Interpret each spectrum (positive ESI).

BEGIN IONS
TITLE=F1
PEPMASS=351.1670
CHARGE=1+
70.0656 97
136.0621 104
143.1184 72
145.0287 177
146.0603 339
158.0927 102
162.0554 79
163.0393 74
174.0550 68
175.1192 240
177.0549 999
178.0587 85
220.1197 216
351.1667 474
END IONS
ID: Ion C16H23N4O5+, likely [M+H]+ of C16H22N4O5; structure open. Estimated probability 0.97. Elutes at 120 s.
Structure candidates for C16H22N4O5 [M+H]+, most likely first: 0.15 COc1cc(C=CC(=O)NC(CCCNC(=N)N)C(=O)O)ccc1O (in silico); 0.06 COC(=Cc1ccc(O)cc1)C(=O)NC(=N)NCCCC(N)C(=O)O; 0.03 COc1cc(C=CC(=O)O)ccc1OC(=O)C(N)CCCN=C(N)N; 0.76 none of these
Annotated peaks: 70.0656 C4H8N+; 143.1184 C7H15N2O+; 145.0287 C9H5O2+; 146.0603 C9H8NO+; 158.0927 C6H12N3O2+ loss of C10H11NO3; 162.0554 C9H8NO2+ loss of C7H15N3O3; 163.0393 C9H7O3+ loss of C7H16N4O2; 174.0550 C10H8NO2+ loss of C6H15N3O3; 175.1192 C6H15N4O2+ loss of C10H8O3; 177.0549 C10H9O3+ loss of C6H14N4O2; 351.1667 C16H23N4O5+ (precursor)

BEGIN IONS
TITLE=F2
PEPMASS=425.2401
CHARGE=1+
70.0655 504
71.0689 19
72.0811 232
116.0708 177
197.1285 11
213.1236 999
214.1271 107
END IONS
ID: Composition C20H33N4O6+; not identified further. Estimated probability 0.99. Elutes at 126 s.
Annotated peaks: 70.0655 C4H8N+; 72.0811 C4H10N+; 116.0708 C5H10NO2+; 213.1236 C10H17N2O3+

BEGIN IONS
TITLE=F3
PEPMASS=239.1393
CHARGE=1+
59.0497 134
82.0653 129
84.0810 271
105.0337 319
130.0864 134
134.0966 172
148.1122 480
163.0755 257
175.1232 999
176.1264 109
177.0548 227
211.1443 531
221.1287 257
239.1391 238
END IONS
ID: Best ion formula, uncertain: C12H19N2O3+. Estimated probability 0.82. Elutes at 132 s.
Structure candidates for C12H18N2O3 [M+H]+, most likely first: 0.19 2-amino-6-(2-formyl-5-methylpyrrol-1-yl)hexanoic acid, Cc1ccc(C=O)n1CCCCC(N)C(=O)O (in silico); 0.81 none of these
Annotated peaks: 59.0497 C3H7O+ loss of C9H12N2O2; 82.0653 C5H8N+ loss of C7H11NO3; 84.0810 C5H10N+ loss of C7H9NO3; 105.0337 C7H5O+ loss of C5H14N2O2; 130.0864 C6H12NO2+ loss of C6H7NO; 134.0966 C9H12N+ loss of C3H7NO3; 148.1122 C10H14N+ loss of C2H5NO3; 163.0755 C10H11O2+ loss of C2H8N2O; 175.1232 C11H15N2+ loss of CH2O2 + H2O; 211.1443 C11H19N2O2+ loss of CO; 221.1287 C12H17N2O2+ loss of H2O; 239.1391 C12H19N2O3+ (precursor)

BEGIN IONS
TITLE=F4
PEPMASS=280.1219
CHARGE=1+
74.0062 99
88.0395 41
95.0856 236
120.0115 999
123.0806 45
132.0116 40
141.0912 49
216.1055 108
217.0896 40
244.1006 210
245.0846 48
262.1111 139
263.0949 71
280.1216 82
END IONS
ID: Ion C11H22NO5S+, likely [M+H]+ of C11H21NO5S; structure open. Class: Carboxylic acids and derivatives. Estimated probability 0.99. Elutes at 133 s.
Structure candidates for C11H21NO5S [M+H]+, most likely first: 0.15 CCCCCC(O)C(SCC(N)C(=O)O)C(=O)O (in silico); 0.85 none of these
Annotated peaks: 74.0062 C2H4NS+; 88.0395 C3H6NO2+ loss of C8H16O3S; 95.0856 C7H11+ loss of C4H11NO5S; 120.0115 C3H6NO2S+ loss of C8H16O3; 123.0806 C8H11O+ loss of C3H11NO4S; 141.0912 C8H13O2+ loss of C3H9NO3S; 216.1055 C10H18NO2S+ loss of CH2O2 + H2O; 217.0896 C10H17O3S+ loss of CH5NO2; 244.1006 C11H18NO3S+ loss of 2 H2O; 245.0846 C11H17O4S+ loss of H2O + NH3; 262.1111 C11H20NO4S+ loss of H2O; 263.0949 C11H19O5S+ loss of NH3; 280.1216 C11H22NO5S+ (precursor)

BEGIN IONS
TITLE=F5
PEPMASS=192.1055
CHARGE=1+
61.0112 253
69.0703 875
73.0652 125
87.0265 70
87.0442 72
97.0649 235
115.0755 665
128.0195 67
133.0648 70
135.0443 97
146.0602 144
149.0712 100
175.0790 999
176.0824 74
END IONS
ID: Composition C8H18NO2S+; not identified further. Estimated probability 1.00. Elutes at 116 s.
Annotated peaks: 61.0112 C2H5S+ loss of C6H13NO2; 69.0703 C5H9+ loss of C3H9NO2S; 73.0652 C4H9O+ loss of C4H9NOS; 87.0265 C4H7S+ loss of C4H11NO2; 87.0442 C4H7O2+ loss of C4H11NS; 97.0649 C6H9O+ loss of C2H9NOS; 115.0755 C6H11O2+ loss of C2H7NS; 175.0790 C8H15O2S+ loss of NH3

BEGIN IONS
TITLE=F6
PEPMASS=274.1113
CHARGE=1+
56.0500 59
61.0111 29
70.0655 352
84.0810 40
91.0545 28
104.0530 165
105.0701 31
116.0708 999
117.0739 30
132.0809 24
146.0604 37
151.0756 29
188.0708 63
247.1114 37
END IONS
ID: Best ion formula, uncertain: C12H20NO4S+. Estimated probability 0.73. Elutes at 133 s.
Annotated peaks: 56.0500 C3H6N+; 70.0655 C4H8N+; 84.0810 C5H10N+ loss of C7H10O4S; 104.0530 C4H10NS+ loss of C8H10O4; 116.0708 C5H10NO2+ loss of C7H10O2S; 188.0708 C11H10NO2+ loss of CH10O2S

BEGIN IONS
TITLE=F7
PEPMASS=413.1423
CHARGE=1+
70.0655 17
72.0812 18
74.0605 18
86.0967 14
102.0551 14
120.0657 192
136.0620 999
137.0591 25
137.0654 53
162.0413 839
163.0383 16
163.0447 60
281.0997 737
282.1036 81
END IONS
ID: Putatively N6-Threonylcarbamoyladenosine (C15H20N6O8, [M+H]+): c12ncnc(NC(=O)NC(C(=O)O)C(C)O)c1ncn2C1OC(CO)C(O)C1O. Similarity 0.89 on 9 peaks. Elutes at 119 s.
Annotated peaks: 74.0605 C3H8NO+; 102.0551 C4H8NO2+; 120.0657 C4H10NO3+ (*NC(C(=O)O)C(C)O); 136.0620 C5H6N5+ protonated adenine; 137.0591 C8H9O2+; 162.0413 C6H4N5O+; 281.0997 C10H13N6O4+ (*n1cnc2c(NC(=O)NC(C(=O)O)C(C)O)ncnc21)

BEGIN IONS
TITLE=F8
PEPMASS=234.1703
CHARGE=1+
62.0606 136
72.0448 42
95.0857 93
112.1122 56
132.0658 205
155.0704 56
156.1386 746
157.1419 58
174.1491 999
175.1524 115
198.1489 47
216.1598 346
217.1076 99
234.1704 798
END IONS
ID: Composition C11H24NO4+; not identified further. Estimated probability 1.00. Elutes at 115 s.
Annotated peaks: 62.0606 C2H8NO+ loss of C9H16O3; 72.0448 C3H6NO+ loss of C8H18O3; 95.0857 C7H11+ loss of C4H13NO4; 112.1122 C7H14N+ loss of C4H10O4; 132.0658 C5H10NO3+ loss of C6H14O; 156.1386 C9H18NO+ loss of C2H6O3; 174.1491 C9H20NO2+ loss of C2H4O2; 198.1489 C11H20NO2+ loss of 2 H2O; 216.1598 C11H22NO3+ loss of H2O; 234.1704 C11H24NO4+ (precursor)

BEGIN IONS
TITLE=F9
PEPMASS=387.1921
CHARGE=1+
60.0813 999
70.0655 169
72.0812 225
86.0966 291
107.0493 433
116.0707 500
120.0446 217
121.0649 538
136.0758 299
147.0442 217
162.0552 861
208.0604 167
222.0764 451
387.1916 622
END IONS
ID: Ion C21H27N2O5+, likely [M]+ of C21H27N2O5; structure open. Estimated probability 0.90. Elutes at 125 s.
Structure candidates for C21H27N2O5 [M]+, most likely first: 0.22 C[N+](C)(C)C(Cc1ccc(O)cc1)C(=O)NC(Cc1ccc(O)cc1)C(=O)O (in silico); 0.78 none of these
Annotated peaks: 60.0813 C3H10N+; 70.0655 C4H8N+; 72.0812 C4H10N+; 86.0966 C5H12N+; 107.0493 C7H7O+; 116.0707 C5H10NO2+; 120.0446 C7H6NO+; 121.0649 C8H9O+; 136.0758 C8H10NO+; 147.0442 C9H7O2+; 162.0552 C9H8NO2+; 208.0604 C10H10NO4+ loss of C11H17NO; 222.0764 C11H12NO4+ loss of C10H15NO; 387.1916 C21H27N2O5+ (precursor)

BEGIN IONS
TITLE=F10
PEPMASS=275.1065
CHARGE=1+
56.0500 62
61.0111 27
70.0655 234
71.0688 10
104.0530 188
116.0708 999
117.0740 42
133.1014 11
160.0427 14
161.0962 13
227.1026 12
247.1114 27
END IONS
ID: Ion C11H19N2O4S+, likely [M+H]+ of C11H18N2O4S; structure open. Estimated probability 1.00. Elutes at 135 s.
Structure candidates for C11H18N2O4S [M+H]+, most likely first: 0.23 CSCCC(NC=O)C(=O)N1CCCC1C(=O)O (in silico); 0.77 none of these
Annotated peaks: 56.0500 C3H6N+; 70.0655 C4H8N+; 104.0530 C4H10NS+ loss of C7H9NO4; 116.0708 C5H10NO2+ loss of C6H9NO2S

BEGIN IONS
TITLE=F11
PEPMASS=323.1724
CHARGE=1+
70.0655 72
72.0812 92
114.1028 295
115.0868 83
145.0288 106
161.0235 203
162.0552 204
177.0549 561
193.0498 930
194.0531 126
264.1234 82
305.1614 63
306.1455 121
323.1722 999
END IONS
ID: Ion C15H23N4O4+, likely [M+H]+ of C15H22N4O4; structure open. Estimated probability 0.96. Elutes at 122 s.
Annotated peaks: 70.0655 C4H8N+; 72.0812 C4H10N+; 114.1028 C5H12N3+; 115.0868 C5H11N2O+; 145.0288 C9H5O2+ loss of C6H18N4O2; 161.0235 C9H5O3+ loss of C6H18N4O; 162.0552 C9H8NO2+ loss of C6H15N3O2; 177.0549 C10H9O3+ loss of C5H14N4O; 193.0498 C10H9O4+ loss of C5H14N4; 264.1234 C14H18NO4+ loss of CH5N3; 305.1614 C15H21N4O3+ loss of H2O; 306.1455 C15H20N3O4+ loss of NH3; 323.1722 C15H23N4O4+ (precursor)

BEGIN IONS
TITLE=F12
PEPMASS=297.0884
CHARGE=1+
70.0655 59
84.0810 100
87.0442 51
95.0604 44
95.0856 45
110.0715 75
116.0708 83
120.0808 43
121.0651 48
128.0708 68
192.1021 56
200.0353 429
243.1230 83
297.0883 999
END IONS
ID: Ion C11H18N2NaO4S+, likely [M+Na]+ of C11H18N2O4S; structure open. Class: Carboxylic acids and derivatives. Another ion of the same compound would help confirm this. Estimated probability 0.93. Elutes at 135 s.
Annotated peaks: 70.0655 C4H8N+; 84.0810 C5H10N+; 87.0442 C4H7O2+; 95.0604 C5H7N2+; 95.0856 C7H11+; 116.0708 C5H10NO2+ loss of C6H8NNaO2S; 120.0808 C8H10N+ loss of C3H8NNaO4S; 121.0651 C8H9O+ loss of C3H9N2NaO3S; 128.0708 C6H10NO2+ loss of C5H8NNaO2S; 192.1021 C11H14NO2+ loss of H4NNaO2S; 200.0353 C6H11NNaO3S+ loss of C5H7NO; 297.0883 C11H18N2NaO4S+ (precursor)

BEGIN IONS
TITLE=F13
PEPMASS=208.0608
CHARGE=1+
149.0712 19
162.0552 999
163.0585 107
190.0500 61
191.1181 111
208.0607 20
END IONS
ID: Composition C10H10NO4+; not identified further. Estimated probability 0.99. Elutes at 117 s.
Annotated peaks: 162.0552 C9H8NO2+ loss of CH2O2; 190.0500 C10H8NO3+ loss of H2O; 208.0607 C10H10NO4+ (precursor)

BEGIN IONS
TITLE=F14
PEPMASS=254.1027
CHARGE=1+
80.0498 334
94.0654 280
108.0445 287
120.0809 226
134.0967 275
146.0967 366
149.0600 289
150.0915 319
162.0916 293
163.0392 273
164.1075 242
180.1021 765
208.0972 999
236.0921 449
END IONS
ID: Ion C12H16NO5+, likely [M+H]+ of C12H15NO5; structure open. Estimated probability 0.82. Elutes at 127 s.
Annotated peaks: 80.0498 C5H6N+ loss of C7H10O5; 94.0654 C6H8N+ loss of C6H8O5; 108.0445 C6H6NO+ loss of C6H10O4; 120.0809 C8H10N+ loss of C4H6O5; 134.0967 C9H12N+ loss of C3H4O5; 146.0967 C10H12N+ loss of C2H4O5; 149.0600 C9H9O2+ loss of C3H7NO3; 150.0915 C9H12NO+ loss of C3H4O4; 162.0916 C10H12NO+ loss of C2H4O4; 163.0392 C9H7O3+ loss of C3H9NO2; 164.1075 C10H14NO+ loss of C2H2O4; 180.1021 C10H14NO2+ loss of C2H2O3; 208.0972 C11H14NO3+ loss of CH2O2; 236.0921 C12H14NO4+ loss of H2O

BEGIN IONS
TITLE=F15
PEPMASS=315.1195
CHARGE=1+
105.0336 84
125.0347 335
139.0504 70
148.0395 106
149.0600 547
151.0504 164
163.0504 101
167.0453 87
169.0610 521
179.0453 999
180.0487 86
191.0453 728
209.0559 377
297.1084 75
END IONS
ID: Ion C13H19N2O7+, likely [M+H]+ of C13H18N2O7; structure open. Estimated probability 0.93. Elutes at 128 s.
Annotated peaks: 105.0336 C7H5O+; 125.0347 C5H5N2O2+ loss of C8H14O5; 139.0504 C6H7N2O2+ loss of C7H12O5; 148.0395 C8H6NO2+ loss of C5H13NO5; 149.0600 C9H9O2+ loss of C4H10N2O5; 151.0504 C7H7N2O2+ loss of C6H12O5; 163.0504 C8H7N2O2+ loss of C5H12O5; 167.0453 C7H7N2O3+ loss of C6H12O4; 169.0610 C7H9N2O3+ loss of C6H10O4; 179.0453 C8H7N2O3+ loss of C5H12O4; 209.0559 C9H9N2O4+ loss of C4H10O3; 297.1084 C13H17N2O6+ loss of H2O

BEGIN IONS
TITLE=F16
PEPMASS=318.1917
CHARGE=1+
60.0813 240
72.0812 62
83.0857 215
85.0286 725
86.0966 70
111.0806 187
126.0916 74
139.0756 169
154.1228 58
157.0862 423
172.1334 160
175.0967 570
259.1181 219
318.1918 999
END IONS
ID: CAR 8:1;O2, C15H27NO6, [M+H]+; acylcarnitine by its class-specific fragments. Elutes at 131 s.
Annotated peaks: 60.0813 C3H10N+; 72.0812 C4H10N+; 83.0857 C6H11+; 85.0286 C4H5O2+; 86.0966 C5H12N+; 111.0806 C7H11O+; 126.0916 C7H12NO+ loss of C8H16O5; 139.0756 C8H11O2+ loss of C7H17NO4; 154.1228 C9H16NO+ loss of C6H12O5; 157.0862 C8H13O3+ loss of C7H15NO3; 172.1334 C9H18NO2+ loss of C6H10O4; 175.0967 C8H15O4+ loss of C7H13NO2; 259.1181 C12H19O6+ loss of C3H9N; 318.1918 C15H28NO6+ (precursor)

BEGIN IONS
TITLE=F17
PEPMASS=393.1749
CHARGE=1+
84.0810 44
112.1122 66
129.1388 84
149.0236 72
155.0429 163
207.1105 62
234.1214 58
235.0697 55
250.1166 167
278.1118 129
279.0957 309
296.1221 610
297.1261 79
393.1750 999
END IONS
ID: Ion C16H26N4NaO6+, likely [M+Na]+ of C16H26N4O6; structure open. Estimated probability 0.97. Elutes at 114 s.
Annotated peaks: 84.0810 C5H10N+; 112.1122 C7H14N+; 129.1388 C7H17N2+; 149.0236 C8H5O3+; 155.0429 C4H8N2NaO3+; 207.1105 C9H16N2NaO2+ loss of C7H10N2O4; 234.1214 C10H17N3NaO2+ loss of C6H9NO4; 235.0697 C9H12N2NaO4+ loss of C7H14N2O2; 250.1166 C10H17N3NaO3+ loss of C6H9NO3; 278.1118 C11H17N3NaO4+ loss of C5H9NO2; 279.0957 C11H16N2NaO5+ loss of C5H10N2O; 296.1221 C11H19N3NaO5+ loss of C5H7NO; 393.1750 C16H26N4NaO6+ (precursor)

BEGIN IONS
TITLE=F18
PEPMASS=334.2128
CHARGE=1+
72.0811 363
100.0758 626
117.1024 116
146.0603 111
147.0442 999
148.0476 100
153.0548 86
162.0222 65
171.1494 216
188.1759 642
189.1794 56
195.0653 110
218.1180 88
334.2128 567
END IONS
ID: Ion C18H28N3O3+, likely [M+H]+ of C18H27N3O3; structure open. Estimated probability 0.96. Elutes at 124 s.
Structure candidates for C18H27N3O3 [M+H]+, most likely first: 0.19 CC(=O)NCCCNCCCCNC(=O)C=Cc1ccc(O)cc1 (in silico); 0.81 none of these
Annotated peaks: 72.0811 C4H10N+; 100.0758 C5H10NO+; 117.1024 C5H13N2O+; 146.0603 C9H8NO+ loss of C9H20N2O2; 147.0442 C9H7O2+ loss of C9H21N3O; 153.0548 C8H9O3+ loss of C10H19N3; 171.1494 C9H19N2O+ loss of C9H9NO2; 188.1759 C9H22N3O+ loss of C9H6O2; 218.1180 C13H16NO2+ loss of C5H12N2O; 334.2128 C18H28N3O3+ (precursor)

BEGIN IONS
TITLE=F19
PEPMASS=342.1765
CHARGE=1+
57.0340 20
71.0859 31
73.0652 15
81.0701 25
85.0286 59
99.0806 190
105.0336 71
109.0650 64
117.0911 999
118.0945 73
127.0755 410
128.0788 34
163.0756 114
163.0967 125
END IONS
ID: Ion C13H28NO9+, likely [M+NH4]+ of C13H24O9; structure open. Estimated probability 0.97. Elutes at 113 s.
Annotated peaks: 85.0286 C4H5O2+; 99.0806 C6H11O+; 105.0336 C7H5O+; 109.0650 C7H9O+; 117.0911 C6H13O2+; 127.0755 C7H11O2+; 163.0756 C10H11O2+ loss of C3H17NO7; 163.0967 C7H15O4+ loss of C6H13NO5

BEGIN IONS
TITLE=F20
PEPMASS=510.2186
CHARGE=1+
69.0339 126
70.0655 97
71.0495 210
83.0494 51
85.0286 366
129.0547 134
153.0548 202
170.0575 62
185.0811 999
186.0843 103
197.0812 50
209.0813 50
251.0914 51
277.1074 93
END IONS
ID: Composition C21H36NO13+; not identified further. Estimated probability 1.00. Elutes at 129 s.
Annotated peaks: 69.0339 C4H5O+; 71.0495 C4H7O+; 83.0494 C5H7O+; 85.0286 C4H5O2+; 129.0547 C6H9O3+; 153.0548 C8H9O3+; 185.0811 C9H13O4+; 197.0812 C10H13O4+; 209.0813 C11H13O4+; 251.0914 C13H15O5+; 277.1074 C15H17O5+

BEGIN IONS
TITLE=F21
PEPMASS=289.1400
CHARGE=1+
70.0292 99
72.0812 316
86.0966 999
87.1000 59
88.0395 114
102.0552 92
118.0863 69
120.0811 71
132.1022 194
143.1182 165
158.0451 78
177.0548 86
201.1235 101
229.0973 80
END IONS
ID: Ion C12H21N2O6+, likely [M+H]+ of C12H20N2O6; structure open. Estimated probability 0.98. Elutes at 121 s.
Annotated peaks: 70.0292 C3H4NO+; 72.0812 C4H10N+; 86.0966 C5H12N+; 88.0395 C3H6NO2+; 102.0552 C4H8NO2+ loss of C8H13NO4; 118.0863 C5H12NO2+ loss of C7H9NO4; 120.0811 C8H10N+ loss of C4H11NO6; 132.1022 C6H14NO2+ loss of C6H7NO4; 143.1182 C7H15N2O+ loss of C5H6O5; 158.0451 C6H8NO4+ loss of C6H13NO2; 177.0548 C10H9O3+ loss of C2H12N2O3; 201.1235 C9H17N2O3+ loss of C3H4O3

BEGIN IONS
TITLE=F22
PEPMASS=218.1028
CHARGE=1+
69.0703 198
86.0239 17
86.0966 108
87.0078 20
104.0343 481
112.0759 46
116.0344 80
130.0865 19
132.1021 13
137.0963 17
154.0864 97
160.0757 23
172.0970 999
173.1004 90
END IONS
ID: Ion C9H16NO5+, likely [M+H]+ of C9H15NO5; structure open. Estimated probability 0.99. Elutes at 129 s.
Structure candidates for C9H15NO5 [M+H]+, most likely first: 0.19 2-[(2-carboxyacetyl)amino]-3-methylpentanoic acid, CCC(C)C(NC(=O)CC(=O)O)C(=O)O (in silico); 0.81 none of these
Annotated peaks: 69.0703 C5H9+ loss of C4H7NO5; 86.0966 C5H12N+ loss of C4H4O5; 104.0343 C3H6NO3+ loss of C6H10O2; 112.0759 C6H10NO+ loss of C3H6O4; 116.0344 C4H6NO3+ loss of C5H10O2; 154.0864 C8H12NO2+ loss of CH2O2 + H2O; 172.0970 C8H14NO3+ loss of CH2O2

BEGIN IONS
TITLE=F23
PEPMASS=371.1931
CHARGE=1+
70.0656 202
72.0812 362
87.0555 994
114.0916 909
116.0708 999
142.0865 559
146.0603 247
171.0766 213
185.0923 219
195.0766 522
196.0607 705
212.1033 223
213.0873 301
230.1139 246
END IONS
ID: Ion C16H27N4O6+, likely [M+H]+ of C16H26N4O6; structure open. Estimated probability 0.98. Elutes at 114 s.
Structure candidates for C16H26N4O6 [M+H]+, most likely first: 0.10 CC(=O)NC(C(=O)NC(CC(N)=O)C(=O)N1CCCC1C(=O)O)C(C)C (in silico); 0.90 none of these
Annotated peaks: 70.0656 C4H8N+; 72.0812 C4H10N+; 87.0555 C3H7N2O+; 114.0916 C6H12NO+; 116.0708 C5H10NO2+; 142.0865 C7H12NO2+; 146.0603 C9H8NO+; 171.0766 C7H11N2O3+; 185.0923 C8H13N2O3+ loss of C8H14N2O3; 195.0766 C9H11N2O3+ loss of C7H16N2O3; 196.0607 C9H10NO4+ loss of C7H17N3O2; 212.1033 C9H14N3O3+ loss of C7H13NO3; 213.0873 C9H13N2O4+ loss of C7H14N2O2; 230.1139 C9H16N3O4+ loss of C7H11NO2

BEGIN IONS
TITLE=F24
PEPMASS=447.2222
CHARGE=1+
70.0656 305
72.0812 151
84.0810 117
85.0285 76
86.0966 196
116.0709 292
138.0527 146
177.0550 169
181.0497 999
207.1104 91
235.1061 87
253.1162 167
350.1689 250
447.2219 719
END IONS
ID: Ion C20H32N4NaO6+, likely [M+Na]+ of C20H32N4O6; structure open. Another ion of the same compound would help confirm this. Estimated probability 0.91. Elutes at 129 s.
Annotated peaks: 70.0656 C4H8N+; 72.0812 C4H10N+; 84.0810 C5H10N+; 85.0285 C4H5O2+; 86.0966 C5H12N+; 116.0709 C5H10NO2+; 138.0527 C5H9NNaO2+; 177.0550 C10H9O3+; 207.1104 C9H16N2NaO2+; 235.1061 C10H16N2NaO3+; 253.1162 C10H18N2NaO4+ loss of C10H14N2O2; 350.1689 C15H25N3NaO5+ loss of C5H7NO; 447.2219 C20H32N4NaO6+ (precursor)

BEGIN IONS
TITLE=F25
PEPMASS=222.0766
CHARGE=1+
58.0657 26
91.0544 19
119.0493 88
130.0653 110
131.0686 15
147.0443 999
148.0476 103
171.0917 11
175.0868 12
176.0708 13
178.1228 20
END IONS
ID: Composition C11H12NO4+; not identified further. Estimated probability 1.00. Elutes at 128 s.
Annotated peaks: 119.0493 C8H7O+ loss of C3H5NO3; 130.0653 C9H8N+ loss of C2H4O4; 147.0443 C9H7O2+ loss of C2H5NO2

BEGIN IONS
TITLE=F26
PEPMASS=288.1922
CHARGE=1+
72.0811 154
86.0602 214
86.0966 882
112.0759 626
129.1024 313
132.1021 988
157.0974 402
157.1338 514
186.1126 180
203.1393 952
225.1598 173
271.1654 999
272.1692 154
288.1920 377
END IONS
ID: Ion C13H26N3O4+, likely [M+H]+ of C13H25N3O4; structure open. Estimated probability 0.96. Elutes at 115 s.
Annotated peaks: 72.0811 C4H10N+; 86.0602 C4H8NO+; 86.0966 C5H12N+; 112.0759 C6H10NO+ loss of C7H16N2O3; 129.1024 C6H13N2O+ loss of C7H13NO3; 132.1021 C6H14NO2+ loss of C7H12N2O2; 157.0974 C7H13N2O2+ loss of C6H13NO2; 157.1338 C8H17N2O+ loss of C5H9NO3; 186.1126 C9H16NO3+ loss of C4H10N2O; 203.1393 C9H19N2O3+ loss of C4H7NO; 225.1598 C12H21N2O2+ loss of CH5NO2; 271.1654 C13H23N2O4+ loss of NH3; 288.1920 C13H26N3O4+ (precursor)

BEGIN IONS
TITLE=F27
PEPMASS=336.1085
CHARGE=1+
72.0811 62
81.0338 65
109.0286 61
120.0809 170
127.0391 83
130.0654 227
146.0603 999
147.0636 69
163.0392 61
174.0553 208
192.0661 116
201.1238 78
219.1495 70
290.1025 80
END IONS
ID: Composition C16H18NO7+; not identified further. Estimated probability 1.00. Elutes at 113 s.
Structure candidates for C16H19NO8 [M+H-H2O]+, most likely first: 0.08 2-oxindole-3-acetyl-glucose, O=C(CC1C(=O)Nc2ccccc21)OC1OC(CO)C(O)C(O)C1O; 0.05 O=C(CC1C(=O)Nc2ccccc21)OCC1OC(O)C(O)C(O)C1O (in silico); 0.87 none of these
Annotated peaks: 72.0811 C4H10N+; 81.0338 C5H5O+; 109.0286 C6H5O2+; 120.0809 C8H10N+; 127.0391 C6H7O3+; 130.0654 C9H8N+; 146.0603 C9H8NO+ loss of C7H10O6; 163.0392 C9H7O3+ loss of C7H11NO4; 174.0553 C10H8NO2+ loss of C6H10O5; 192.0661 C10H10NO3+ loss of C6H8O4; 290.1025 C15H16NO5+ loss of CH2O2

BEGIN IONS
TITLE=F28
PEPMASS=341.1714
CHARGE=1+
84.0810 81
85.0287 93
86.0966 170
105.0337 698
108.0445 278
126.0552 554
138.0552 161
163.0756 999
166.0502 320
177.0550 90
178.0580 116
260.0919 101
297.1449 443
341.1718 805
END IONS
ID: Best ion formula, uncertain: C16H25N2O6+. Estimated probability 0.50. Elutes at 128 s.
Annotated peaks: 84.0810 C5H10N+; 85.0287 C4H5O2+; 86.0966 C5H12N+; 105.0337 C7H5O+; 108.0445 C6H6NO+; 126.0552 C6H8NO2+; 138.0552 C7H8NO2+; 163.0756 C10H11O2+ loss of C6H14N2O4; 166.0502 C8H8NO3+ loss of C8H17NO3; 177.0550 C10H9O3+ loss of C6H16N2O3; 260.0919 C14H14NO4+ loss of C2H11NO2; 297.1449 C14H21N2O5+ loss of C2H4O; 341.1718 C16H25N2O6+ (precursor)

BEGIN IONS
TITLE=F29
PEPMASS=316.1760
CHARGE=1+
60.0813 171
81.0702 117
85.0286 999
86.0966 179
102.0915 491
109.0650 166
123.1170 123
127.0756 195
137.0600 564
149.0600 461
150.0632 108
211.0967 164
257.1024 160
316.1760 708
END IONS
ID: Level 3: CAR 8:2;O2 | C15H25NO6 | [M+H]+. Elutes at 120 s.
Annotated peaks: 60.0813 C3H10N+; 81.0702 C6H9+; 85.0286 C4H5O2+; 86.0966 C5H12N+; 102.0915 C5H12NO+; 109.0650 C7H9O+; 123.1170 C9H15+ loss of C6H11NO6; 127.0756 C7H11O2+ loss of C8H15NO4; 137.0600 C8H9O2+ loss of C7H17NO4; 149.0600 C9H9O2+ loss of C6H17NO4; 211.0967 C11H15O4+ loss of C4H11NO2; 257.1024 C12H17O6+ loss of C3H9N; 316.1760 C15H26NO6+ (precursor)

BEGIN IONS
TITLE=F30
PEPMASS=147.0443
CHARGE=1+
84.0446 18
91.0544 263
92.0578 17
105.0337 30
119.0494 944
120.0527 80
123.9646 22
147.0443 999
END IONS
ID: Composition C9H7O2+; not identified further. Possibly formed in the source. Estimated probability 1.00. Elutes at 127 s.
Annotated peaks: 91.0544 C7H7+ loss of C2O2; 119.0494 C8H7O+ loss of CO; 147.0443 C9H7O2+ (precursor)

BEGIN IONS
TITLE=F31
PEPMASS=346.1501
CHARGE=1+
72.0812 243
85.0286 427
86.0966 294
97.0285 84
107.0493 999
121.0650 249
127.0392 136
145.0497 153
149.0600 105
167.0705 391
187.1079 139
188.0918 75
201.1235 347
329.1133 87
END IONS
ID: Composition C15H24NO8+; not identified further. Estimated probability 0.99. Elutes at 128 s.
Annotated peaks: 85.0286 C4H5O2+; 97.0285 C5H5O2+; 107.0493 C7H7O+; 121.0650 C8H9O+; 127.0392 C6H7O3+; 145.0497 C6H9O4+; 149.0600 C9H9O2+ loss of C6H15NO6; 167.0705 C9H11O3+ loss of C6H13NO5; 188.0918 C8H14NO4+ loss of C7H10O4

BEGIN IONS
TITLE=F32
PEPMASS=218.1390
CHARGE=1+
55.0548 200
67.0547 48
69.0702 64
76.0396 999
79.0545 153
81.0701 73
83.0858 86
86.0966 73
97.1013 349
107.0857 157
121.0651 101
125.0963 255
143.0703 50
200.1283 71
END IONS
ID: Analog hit: 3-hydroxynonanoyl glycine | CCCCCCC(O)CC(=O)NCC(=O)O | [M+H]+ | delta -14.0157 | -CH2. Ion C10H20NO4+, neutral C10H19NO4. Probably one CH2 fewer (demethylated form or lower homolog); the site is not known. Treat the relationship as a lead only. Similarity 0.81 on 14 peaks. Elutes at 124 s.
Annotated peaks: 55.0548 C4H7+ loss of C6H13NO4; 67.0547 C5H7+ loss of C5H13NO4; 69.0702 C5H9+ loss of C5H11NO4; 76.0396 C2H6NO2+ loss of C8H14O2; 79.0545 C6H7+ loss of C4H13NO4; 81.0701 C6H9+ loss of C4H11NO4; 83.0858 C6H11+ loss of C4H9NO4; 97.1013 C7H13+ loss of C3H7NO4; 107.0857 C8H11+ loss of C2H9NO4; 125.0963 C8H13O+ loss of C2H7NO3; 200.1283 C10H18NO3+ loss of H2O

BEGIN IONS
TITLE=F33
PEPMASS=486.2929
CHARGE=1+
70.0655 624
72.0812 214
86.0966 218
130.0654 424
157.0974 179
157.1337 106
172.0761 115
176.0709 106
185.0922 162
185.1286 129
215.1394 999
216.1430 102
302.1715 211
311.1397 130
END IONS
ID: Ion C22H40N5O7+, likely [M+H]+ of C22H39N5O7; structure open. Class: Polypeptides. Estimated probability 0.98. Elutes at 134 s.
Annotated peaks: 70.0655 C4H8N+; 72.0812 C4H10N+; 86.0966 C5H12N+; 130.0654 C9H8N+; 157.0974 C7H13N2O2+; 157.1337 C8H17N2O+; 172.0761 C11H10NO+; 176.0709 C10H10NO2+; 185.0922 C8H13N2O3+; 185.1286 C9H17N2O2+; 215.1394 C10H19N2O3+; 302.1715 C13H24N3O5+ loss of C9H16N2O2

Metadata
Species: Mus musculus
MS platform: Q Exactive
Material: feces
Method: C18 positive mode DDA Q Exactive
Title: Maternal Infant Mouse Antibiotics
